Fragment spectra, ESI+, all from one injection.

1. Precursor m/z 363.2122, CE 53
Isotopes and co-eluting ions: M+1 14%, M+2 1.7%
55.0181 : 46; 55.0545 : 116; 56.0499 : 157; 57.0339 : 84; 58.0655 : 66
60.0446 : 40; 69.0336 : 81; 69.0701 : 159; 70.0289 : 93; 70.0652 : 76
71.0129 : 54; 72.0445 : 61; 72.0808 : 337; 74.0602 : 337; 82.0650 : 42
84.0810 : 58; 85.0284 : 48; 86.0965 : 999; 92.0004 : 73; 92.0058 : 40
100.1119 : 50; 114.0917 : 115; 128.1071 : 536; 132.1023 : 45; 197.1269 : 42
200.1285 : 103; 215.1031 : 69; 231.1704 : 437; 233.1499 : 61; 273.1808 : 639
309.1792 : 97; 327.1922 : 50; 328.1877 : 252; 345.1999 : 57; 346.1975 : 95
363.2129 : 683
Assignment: Formula only (level 4): C16H30N2O7, [M+H]+. RT = 1.8 min.
Assigned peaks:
363.2129 = C16H31N2O7+ precursor
327.1922 = C16H27N2O5+ (loss of 2 H2O)
273.1808 = C13H25N2O4+ (loss of C3H6O3)
233.1499 = C10H21N2O4+
231.1704 = C11H23N2O3+
215.1031 = C9H15N2O4+
200.1285 = C10H18NO3+
132.1023 = C6H14NO2+
128.1071 = C7H14NO+
114.0917 = C6H12NO+
100.1119 = C6H14N+
86.0965 = C5H12N+
85.0284 = C4H5O2+
84.0810 = C5H10N+
82.0650 = C5H8N+
74.0602 = C3H8NO+
72.0808 = C4H10N+
72.0445 = C3H6NO+
71.0129 = C3H3O2+
70.0652 = C4H8N+
70.0289 = C3H4NO+
69.0701 = C5H9+
69.0336 = C4H5O+
60.0446 = C2H6NO+
58.0655 = C3H8N+
57.0339 = C3H5O+
56.0499 = C3H6N+
55.0545 = C4H7+
55.0181 = C3H3O+

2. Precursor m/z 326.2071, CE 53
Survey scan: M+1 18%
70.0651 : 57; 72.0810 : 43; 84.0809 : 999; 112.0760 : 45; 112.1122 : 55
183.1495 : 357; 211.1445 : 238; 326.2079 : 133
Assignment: Ion formula probably C16H28N3O4+. Estimated probability 0.89. RT = 1.9 min.
Assigned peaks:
326.2079 = C16H28N3O4+ precursor
211.1445 = C11H19N2O2+
183.1495 = C10H19N2O+
112.1122 = C7H14N+
112.0760 = C6H10NO+
84.0809 = C5H10N+
72.0810 = C4H10N+
70.0651 = C4H8N+

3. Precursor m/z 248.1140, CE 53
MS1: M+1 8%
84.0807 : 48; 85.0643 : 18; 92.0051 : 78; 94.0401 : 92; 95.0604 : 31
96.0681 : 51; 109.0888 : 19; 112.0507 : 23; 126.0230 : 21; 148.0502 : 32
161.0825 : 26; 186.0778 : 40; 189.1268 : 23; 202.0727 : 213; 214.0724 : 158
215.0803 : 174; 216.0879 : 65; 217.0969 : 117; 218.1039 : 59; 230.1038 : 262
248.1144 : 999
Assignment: Ion formula probably C11H14N5O2+. Estimated probability 0.57. RT = 2.4 min.
Chance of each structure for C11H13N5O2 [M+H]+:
CC(CO)c1cn2c3nc[nH]c3c(=O)n(C)c2n1 (in silico) (15%)
other (85%)
Assigned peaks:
248.1144 = C11H14N5O2+ precursor
230.1038 = C11H12N5O+ (loss of H2O)
218.1039 = C10H12N5O+ (loss of CH2O)
217.0969 = C10H11N5O+•
216.0879 = C10H10N5O+ (loss of CH4O)
215.0803 = C10H9N5O+•
214.0724 = C10H8N5O+ (loss of CH6O)
202.0727 = C9H8N5O+ (loss of C2H6O)
186.0778 = C9H8N5+ (loss of C2H6O2)
161.0825 = C8H9N4+ (loss of C3H5NO2)
148.0502 = C7H6N3O+
112.0507 = C4H6N3O+
95.0604 = C5H7N2+
94.0401 = C4H4N3+
85.0643 = C5H9O+
84.0807 = C5H10N+

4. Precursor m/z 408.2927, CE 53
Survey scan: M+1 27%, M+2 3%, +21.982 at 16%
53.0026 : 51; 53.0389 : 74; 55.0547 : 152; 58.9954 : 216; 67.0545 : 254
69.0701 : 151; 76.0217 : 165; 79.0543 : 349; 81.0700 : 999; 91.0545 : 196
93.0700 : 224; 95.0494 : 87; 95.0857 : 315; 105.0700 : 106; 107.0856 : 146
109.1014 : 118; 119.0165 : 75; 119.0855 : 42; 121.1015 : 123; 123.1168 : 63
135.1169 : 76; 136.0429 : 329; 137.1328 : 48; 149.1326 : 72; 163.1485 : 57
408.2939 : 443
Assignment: Likely formula C24H41NO2S ([M+H]+, ion C24H42NO2S+). Estimated probability 0.90. RT = 2.1 min.
Chance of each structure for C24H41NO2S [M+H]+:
COC(=O)C(N)CSCC=C(C)CCC=C(C)CCC=C(C)CCC=C(C)C (35%)
COC(=O)C(CS)NCC=C(C)CCC=C(C)CCC=C(C)CCC=C(C)C (4%)
COC(=O)C(N)CSC(C=C(C)CCC=C(C)C)CC=C(C)CCC=C(C)C (3%)
other (58%)
Assigned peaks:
408.2939 = C24H42NO2S+ precursor
163.1485 = C12H19+
149.1326 = C11H17+
137.1328 = C10H17+
136.0429 = C4H10NO2S+
135.1169 = C10H15+
123.1168 = C9H15+
121.1015 = C9H13+
119.0855 = C9H11+
119.0165 = C4H7O2S+
109.1014 = C8H13+
107.0856 = C8H11+
105.0700 = C8H9+
95.0857 = C7H11+
95.0494 = C6H7O+
93.0700 = C7H9+
91.0545 = C7H7+
81.0700 = C6H9+
79.0543 = C6H7+
76.0217 = C2H6NS+
69.0701 = C5H9+
67.0545 = C5H7+
58.9954 = C2H3S+
55.0547 = C4H7+
53.0389 = C4H5+
53.0026 = C3HO+

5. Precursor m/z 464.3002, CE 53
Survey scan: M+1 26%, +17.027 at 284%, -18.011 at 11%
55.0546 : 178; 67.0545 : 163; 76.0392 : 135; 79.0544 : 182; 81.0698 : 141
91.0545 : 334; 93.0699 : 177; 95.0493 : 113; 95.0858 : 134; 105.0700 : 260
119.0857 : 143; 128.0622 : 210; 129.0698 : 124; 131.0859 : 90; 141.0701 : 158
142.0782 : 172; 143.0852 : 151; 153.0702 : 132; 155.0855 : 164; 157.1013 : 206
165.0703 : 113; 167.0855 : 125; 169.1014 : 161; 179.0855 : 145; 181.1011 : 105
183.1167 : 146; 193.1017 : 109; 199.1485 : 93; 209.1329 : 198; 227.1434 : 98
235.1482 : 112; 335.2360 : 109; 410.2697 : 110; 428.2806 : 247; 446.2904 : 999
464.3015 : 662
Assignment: Ion formula C26H42NO6+; adduct and structure open. Estimated probability 0.99. RT = 1.9 min.
Assigned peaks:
464.3015 = C26H42NO6+ precursor
446.2904 = C26H40NO5+ (loss of H2O)
428.2806 = C26H38NO4+ (loss of 2 H2O)
410.2697 = C26H36NO3+ (loss of 3 H2O)
235.1482 = C18H19+
227.1434 = C16H19O+
209.1329 = C16H17+
199.1485 = C15H19+
193.1017 = C15H13+
183.1167 = C14H15+
181.1011 = C14H13+
179.0855 = C14H11+
169.1014 = C13H13+
167.0855 = C13H11+
165.0703 = C13H9+
157.1013 = C12H13+
155.0855 = C12H11+
153.0702 = C12H9+
143.0852 = C11H11+
142.0782 = C11H10+•
141.0701 = C11H9+
131.0859 = C10H11+
129.0698 = C10H9+
128.0622 = C10H8+•
119.0857 = C9H11+
105.0700 = C8H9+
95.0858 = C7H11+
95.0493 = C6H7O+
93.0699 = C7H9+
91.0545 = C7H7+
81.0698 = C6H9+
79.0544 = C6H7+
76.0392 = C2H6NO2+
67.0545 = C5H7+
55.0546 = C4H7+

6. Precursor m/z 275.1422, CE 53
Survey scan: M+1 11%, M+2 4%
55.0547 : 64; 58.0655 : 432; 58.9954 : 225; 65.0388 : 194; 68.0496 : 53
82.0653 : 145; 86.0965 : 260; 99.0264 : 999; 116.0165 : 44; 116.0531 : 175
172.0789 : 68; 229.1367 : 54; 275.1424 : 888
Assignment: Likely formula C12H22N2O3S ([M+H]+, ion C12H23N2O3S+). Class: Carboxylic acids and derivatives. Estimated probability 0.87. RT = 1.0 min.
Chance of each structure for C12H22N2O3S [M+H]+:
CCC(C)C(NC(=O)C1CSC(C)(C)N1)C(=O)O (in silico) (12%)
CC(C)CC(NC(=O)C1CSC(C)(C)N1)C(=O)O (in silico) (6%)
other (82%)
Assigned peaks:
275.1424 = C12H23N2O3S+ precursor
229.1367 = C11H21N2OS+ (loss of CH2O2)
172.0789 = C8H14NOS+
116.0531 = C5H10NS+
116.0165 = C4H6NOS+
99.0264 = C5H7S+
86.0965 = C5H12N+
82.0653 = C5H8N+
68.0496 = C4H6N+
65.0388 = C5H5+
58.9954 = C2H3S+
58.0655 = C3H8N+
55.0547 = C4H7+

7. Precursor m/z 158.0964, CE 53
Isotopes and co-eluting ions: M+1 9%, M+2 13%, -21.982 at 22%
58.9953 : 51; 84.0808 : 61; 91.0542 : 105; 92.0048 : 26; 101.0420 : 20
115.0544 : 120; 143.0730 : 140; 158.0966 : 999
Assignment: Ion formula C11H12N+; adduct and structure open. Estimated probability 1.00. RT = 1.3 min.
Assigned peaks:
158.0966 = C11H12N+ precursor
143.0730 = C10H9N+•
115.0544 = C9H7+ (loss of C2H5N)
91.0542 = C7H7+ (loss of C4H5N)

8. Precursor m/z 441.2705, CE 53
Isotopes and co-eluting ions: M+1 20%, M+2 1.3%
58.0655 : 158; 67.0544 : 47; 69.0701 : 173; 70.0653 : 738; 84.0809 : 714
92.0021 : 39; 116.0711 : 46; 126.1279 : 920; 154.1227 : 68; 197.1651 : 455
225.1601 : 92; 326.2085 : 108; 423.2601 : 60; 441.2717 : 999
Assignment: Level 4: C21H36N4O6 | [M+H]+. RT = 2.1 min.
Assigned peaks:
441.2717 = C21H37N4O6+ precursor
423.2601 = C21H35N4O5+ (loss of H2O)
326.2085 = C16H28N3O4+
225.1601 = C12H21N2O2+
197.1651 = C11H21N2O+
154.1227 = C9H16NO+
126.1279 = C8H16N+
116.0711 = C5H10NO2+
84.0809 = C5H10N+
70.0653 = C4H8N+
69.0701 = C5H9+
67.0544 = C5H7+
58.0655 = C3H8N+

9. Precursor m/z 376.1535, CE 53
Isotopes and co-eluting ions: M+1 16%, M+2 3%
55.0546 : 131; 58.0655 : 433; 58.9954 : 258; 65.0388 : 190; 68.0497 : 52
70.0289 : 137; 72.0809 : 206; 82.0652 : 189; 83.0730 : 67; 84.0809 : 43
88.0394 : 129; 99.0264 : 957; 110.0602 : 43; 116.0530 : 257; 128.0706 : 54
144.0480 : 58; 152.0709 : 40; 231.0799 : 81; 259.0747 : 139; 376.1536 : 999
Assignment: Ion C15H26N3O6S+; neutral C15H25N3O6S, RDBE 5; structure open. RT = 1.8 min.
Assigned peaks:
376.1536 = C15H26N3O6S+ precursor
259.0747 = C10H15N2O4S+
231.0799 = C9H15N2O3S+
152.0709 = C8H10NO2+
144.0480 = C6H10NOS+
128.0706 = C6H10NO2+
116.0530 = C5H10NS+
110.0602 = C6H8NO+
99.0264 = C5H7S+
88.0394 = C3H6NO2+
84.0809 = C5H10N+
82.0652 = C5H8N+
72.0809 = C4H10N+
70.0289 = C3H4NO+
68.0497 = C4H6N+
65.0388 = C5H5+
58.9954 = C2H3S+
58.0655 = C3H8N+
55.0546 = C4H7+

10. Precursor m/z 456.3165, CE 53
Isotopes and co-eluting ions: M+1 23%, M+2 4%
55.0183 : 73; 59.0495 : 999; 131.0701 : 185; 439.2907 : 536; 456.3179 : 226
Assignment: Ion formula probably C21H46NO9+. Estimated probability 0.60. RT = 1.3 min.
Chance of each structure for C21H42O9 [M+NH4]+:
CC(O)COC(C)COC(C)COC(C)COC(C)COC(C)COCCC(=O)O (7%)
CCCCOCCOCCOCCOCCOCCOCCOCCC(=O)OCC (4%)
other (89%)
Assigned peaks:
456.3179 = C21H46NO9+ precursor
439.2907 = C21H43O9+ (loss of NH3)
131.0701 = C6H11O3+
59.0495 = C3H7O+
55.0183 = C3H3O+

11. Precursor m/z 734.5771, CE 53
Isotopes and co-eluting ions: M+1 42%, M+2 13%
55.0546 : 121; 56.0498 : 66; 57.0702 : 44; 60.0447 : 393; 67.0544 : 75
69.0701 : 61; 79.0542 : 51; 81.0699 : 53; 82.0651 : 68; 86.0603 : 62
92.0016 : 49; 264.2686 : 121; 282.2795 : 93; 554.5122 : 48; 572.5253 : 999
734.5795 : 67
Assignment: Ion formula C40H80NO10+; adduct and structure open. Estimated probability 0.92. RT = 2.2 min.
Assigned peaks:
734.5795 = C40H80NO10+ precursor
572.5253 = C34H70NO5+
282.2795 = C18H36NO+
264.2686 = C18H34N+
86.0603 = C4H8NO+
82.0651 = C5H8N+
81.0699 = C6H9+
79.0542 = C6H7+
69.0701 = C5H9+
67.0544 = C5H7+
60.0447 = C2H6NO+
57.0702 = C4H9+
56.0498 = C3H6N+
55.0546 = C4H7+

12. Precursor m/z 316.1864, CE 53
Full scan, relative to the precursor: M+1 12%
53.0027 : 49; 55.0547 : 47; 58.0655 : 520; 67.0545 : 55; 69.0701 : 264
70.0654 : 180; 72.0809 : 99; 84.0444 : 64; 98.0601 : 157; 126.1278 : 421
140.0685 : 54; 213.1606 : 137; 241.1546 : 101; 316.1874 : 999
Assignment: Level 4: C14H25N3O5 | [M+H]+. RT = 2.3 min.
Assigned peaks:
316.1874 = C14H26N3O5+ precursor
241.1546 = C12H21N2O3+ (loss of C2H5NO2)
213.1606 = C11H21N2O2+
126.1278 = C8H16N+
98.0601 = C5H8NO+
84.0444 = C4H6NO+
72.0809 = C4H10N+
70.0654 = C4H8N+
69.0701 = C5H9+
67.0545 = C5H7+
58.0655 = C3H8N+
55.0547 = C4H7+
53.0027 = C3HO+

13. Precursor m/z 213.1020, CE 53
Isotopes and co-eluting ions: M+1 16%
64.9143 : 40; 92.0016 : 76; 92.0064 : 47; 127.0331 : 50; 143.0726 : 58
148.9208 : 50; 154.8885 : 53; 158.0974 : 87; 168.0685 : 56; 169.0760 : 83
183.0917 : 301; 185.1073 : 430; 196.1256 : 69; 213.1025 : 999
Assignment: Ion formula C13H13N2O+; adduct and structure open. Estimated probability 0.92. RT = 1.3 min.
Assigned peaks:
213.1025 = C13H13N2O+ precursor
185.1073 = C12H13N2+ (loss of CO)
183.0917 = C12H11N2+ (loss of CH2O)
169.0760 = C11H9N2+ (loss of C2H4O)
168.0685 = C11H8N2+•
158.0974 = C11H12N+ (loss of C2HNO)
143.0726 = C10H9N+•

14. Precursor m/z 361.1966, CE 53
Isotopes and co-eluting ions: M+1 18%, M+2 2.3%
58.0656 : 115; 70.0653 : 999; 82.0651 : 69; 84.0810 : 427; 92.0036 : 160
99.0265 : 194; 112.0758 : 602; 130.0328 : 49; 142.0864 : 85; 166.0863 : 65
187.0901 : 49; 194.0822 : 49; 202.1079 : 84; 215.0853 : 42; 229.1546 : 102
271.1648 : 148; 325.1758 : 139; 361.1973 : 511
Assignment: C16H29N2O7+ fits the precursor and fragments; [M+H]+ of C16H28N2O7. Structure not assigned. RT = 2.3 min.
Assigned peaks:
361.1973 = C16H29N2O7+ precursor
325.1758 = C16H25N2O5+ (loss of 2 H2O)
271.1648 = C13H23N2O4+ (loss of C3H6O3)
229.1546 = C11H21N2O3+
202.1079 = C9H16NO4+
194.0822 = C10H12NO3+
166.0863 = C9H12NO2+
142.0864 = C7H12NO2+
112.0758 = C6H10NO+
84.0810 = C5H10N+
82.0651 = C5H8N+
70.0653 = C4H8N+
58.0656 = C3H8N+

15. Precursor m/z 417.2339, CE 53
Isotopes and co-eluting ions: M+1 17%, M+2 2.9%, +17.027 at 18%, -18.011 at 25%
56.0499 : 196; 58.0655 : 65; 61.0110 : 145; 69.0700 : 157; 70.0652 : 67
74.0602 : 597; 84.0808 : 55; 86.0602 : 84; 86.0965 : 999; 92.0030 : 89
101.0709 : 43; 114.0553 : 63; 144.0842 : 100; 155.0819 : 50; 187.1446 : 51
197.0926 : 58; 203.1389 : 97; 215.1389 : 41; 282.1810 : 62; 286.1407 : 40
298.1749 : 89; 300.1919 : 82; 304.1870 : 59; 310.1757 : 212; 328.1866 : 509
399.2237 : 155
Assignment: Likely formula C18H32N4O7 ([M+H]+, ion C18H33N4O7+). Estimated probability 0.93. RT = 2.0 min.
Chance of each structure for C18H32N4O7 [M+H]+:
CCC(C)C(NC(=O)C(NC(=O)C(C)NC(C)=O)C(C)O)C(=O)NC(C)C(=O)O (in silico) (17%)
other (83%)
Assigned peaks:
399.2237 = C18H31N4O6+ (loss of H2O)
328.1866 = C15H26N3O5+ (loss of C3H7NO2)
310.1757 = C15H24N3O4+
304.1870 = C13H26N3O5+
300.1919 = C14H26N3O4+
286.1407 = C12H20N3O5+
282.1810 = C14H24N3O3+
215.1389 = C10H19N2O3+
203.1389 = C9H19N2O3+
197.0926 = C9H13N2O3+
187.1446 = C9H19N2O2+
155.0819 = C7H11N2O2+
114.0553 = C5H8NO2+
101.0709 = C4H9N2O+
86.0965 = C5H12N+
86.0602 = C4H8NO+
84.0808 = C5H10N+
74.0602 = C3H8NO+
70.0652 = C4H8N+
69.0700 = C5H9+
58.0655 = C3H8N+
56.0499 = C3H6N+

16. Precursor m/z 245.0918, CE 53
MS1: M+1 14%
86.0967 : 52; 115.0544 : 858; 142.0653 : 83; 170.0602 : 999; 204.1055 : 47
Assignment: Likely formula C13H12N2O3 ([M+H]+, ion C13H13N2O3+). Estimated probability 0.95. RT = 2.0 min.
Chance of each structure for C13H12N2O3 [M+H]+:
2-[3-(1H-indol-2-yl)prop-2-enoylamino]acetic acid, O=C(O)CNC(=O)C=Cc1cc2ccccc2[nH]1 (21%)
Indolyl-3-acryloylglycine, O=C(O)CNC(=O)C=Cc1c[nH]c2ccccc12 (18%)
other (61%)
Assigned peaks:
170.0602 = C11H8NO+ (loss of C2H5NO2)
142.0653 = C10H8N+
115.0544 = C9H7+

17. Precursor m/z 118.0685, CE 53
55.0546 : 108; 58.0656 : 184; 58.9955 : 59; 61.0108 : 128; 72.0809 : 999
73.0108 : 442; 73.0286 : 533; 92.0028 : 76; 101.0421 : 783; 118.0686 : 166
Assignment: Likely formula C5H11NS ([M+H]+, ion C5H12NS+). Estimated probability 0.96. RT = 2.5 min.
Assigned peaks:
118.0686 = C5H12NS+ precursor
101.0421 = C5H9S+ (loss of NH3)
73.0108 = C3H5S+ (loss of C2H7N)
72.0809 = C4H10N+ (loss of CH2S)
61.0108 = C2H5S+ (loss of C3H7N)
58.9955 = C2H3S+ (loss of C3H9N)
58.0656 = C3H8N+ (loss of C2H4S)
55.0546 = C4H7+ (loss of CH5NS)

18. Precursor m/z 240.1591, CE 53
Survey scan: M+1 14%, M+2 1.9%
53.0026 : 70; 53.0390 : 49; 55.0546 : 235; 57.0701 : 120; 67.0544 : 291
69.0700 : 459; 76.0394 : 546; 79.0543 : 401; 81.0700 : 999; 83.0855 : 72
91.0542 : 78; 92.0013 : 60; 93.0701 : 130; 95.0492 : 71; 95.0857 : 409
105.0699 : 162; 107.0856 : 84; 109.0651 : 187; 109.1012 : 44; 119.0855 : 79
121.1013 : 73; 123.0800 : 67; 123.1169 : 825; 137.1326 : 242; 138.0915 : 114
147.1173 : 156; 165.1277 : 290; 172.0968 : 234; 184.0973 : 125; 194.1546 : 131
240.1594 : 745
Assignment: Likely formula C13H21NO3 ([M+H]+, ion C13H22NO3+). Estimated probability 0.74. RT = 1.4 min.
Chance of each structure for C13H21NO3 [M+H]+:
CC(C)=CCCC(C)=CCC(=O)NCC(=O)O (in silico) (10%)
C=C(C)C(CC=C(C)C)CC(=O)NCC(=O)O (in silico) (4%)
other (86%)
Assigned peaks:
240.1594 = C13H22NO3+ precursor
194.1546 = C12H20NO+ (loss of CH2O2)
184.0973 = C9H14NO3+ (loss of C4H8)
172.0968 = C8H14NO3+ (loss of C5H8)
165.1277 = C11H17O+ (loss of C2H5NO2)
147.1173 = C11H15+ (loss of C2H7NO3)
138.0915 = C8H12NO+
137.1326 = C10H17+
123.1169 = C9H15+
123.0800 = C8H11O+
121.1013 = C9H13+
119.0855 = C9H11+
109.1012 = C8H13+
109.0651 = C7H9O+
107.0856 = C8H11+
105.0699 = C8H9+
95.0857 = C7H11+
95.0492 = C6H7O+
93.0701 = C7H9+
91.0542 = C7H7+
83.0855 = C6H11+
81.0700 = C6H9+
79.0543 = C6H7+
76.0394 = C2H6NO2+
69.0700 = C5H9+
67.0544 = C5H7+
57.0701 = C4H9+
55.0546 = C4H7+
53.0390 = C4H5+
53.0026 = C3HO+

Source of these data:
Organism or sample type: Mus musculus
Acquired on: Thermo Q Exactive Orbitrap
This injection: material: duodenum intestinal content; time: 4 h after injection; treatment: intracerebroventricular leptin; dose: 3 µg per mouse; treatment group: Leptin; chromatography: HILIC; Merck SeQuant ZIC-HILIC (150 x 2.1 mm, 5 µm)
Dataset: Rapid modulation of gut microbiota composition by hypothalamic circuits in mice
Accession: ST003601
